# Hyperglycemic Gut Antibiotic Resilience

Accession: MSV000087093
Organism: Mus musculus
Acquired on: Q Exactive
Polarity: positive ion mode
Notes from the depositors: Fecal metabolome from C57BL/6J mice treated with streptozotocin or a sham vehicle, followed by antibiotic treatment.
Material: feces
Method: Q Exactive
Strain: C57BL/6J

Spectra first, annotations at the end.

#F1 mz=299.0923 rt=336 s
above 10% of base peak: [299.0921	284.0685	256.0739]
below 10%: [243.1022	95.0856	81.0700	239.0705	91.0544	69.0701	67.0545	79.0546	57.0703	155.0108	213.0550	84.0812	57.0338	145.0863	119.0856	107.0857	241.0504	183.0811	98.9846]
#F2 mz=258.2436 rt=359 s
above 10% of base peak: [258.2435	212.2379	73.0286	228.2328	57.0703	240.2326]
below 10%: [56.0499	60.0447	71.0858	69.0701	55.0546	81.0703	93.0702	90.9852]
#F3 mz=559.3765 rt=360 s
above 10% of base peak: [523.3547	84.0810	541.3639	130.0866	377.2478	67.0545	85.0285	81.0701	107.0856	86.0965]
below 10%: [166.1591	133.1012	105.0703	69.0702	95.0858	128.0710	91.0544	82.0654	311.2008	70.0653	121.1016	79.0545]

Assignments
F1 (299.0923): Ion formula C17H15O5+; adduct and structure open.
Peaks: 299.0921 C17H15O5+ precursor; 284.0685 C16H12O5+•; 256.0739 C15H12O4+•; 243.1022 C15H15O3+ (loss of C2O2); 241.0504 C14H9O4+ (loss of C3H6O); 239.0705 C15H11O3+ (loss of C2H4O2); 213.0550 C13H9O3+ (loss of C4H6O2); 183.0811 C13H11O+; 119.0856 C9H11+; 91.0544 C7H7+; 81.0700 C6H9+; 79.0546 C6H7+; 69.0701 C5H9+; 67.0545 C5H7+; 57.0338 C3H5O+
F2 (258.2436): Ion formula C15H32NO2+; adduct and structure open.
Peaks: 258.2435 C15H32NO2+ precursor; 240.2326 C15H30NO+ (loss of H2O); 228.2328 C14H30NO+ (loss of CH2O); 212.2379 C14H30N+ (loss of CH2O2); 93.0702 C7H9+; 81.0703 C6H9+; 73.0286 C3H5O2+; 71.0858 C5H11+; 69.0701 C5H9+; 60.0447 C2H6NO+; 57.0703 C4H9+; 56.0499 C3H6N+; 55.0546 C4H7+
F3 (559.3765): Ion formula probably C32H51N2O6+.
Peaks: 541.3639 C32H49N2O5+ (loss of H2O); 523.3547 C32H47N2O4+ (loss of 2 H2O); 311.2008 C21H27O2+; 166.1591 C11H20N+; 133.1012 C10H13+; 130.0866 C6H12NO2+; 128.0710 C6H10NO2+; 121.1016 C9H13+; 107.0856 C8H11+; 105.0703 C8H9+; 95.0858 C7H11+; 91.0544 C7H7+; 86.0965 C5H12N+; 85.0285 C4H5O2+; 84.0810 C5H10N+; 82.0654 C5H8N+; 81.0701 C6H9+; 79.0545 C6H7+; 70.0653 C4H8N+; 69.0702 C5H9+; 67.0545 C5H7+
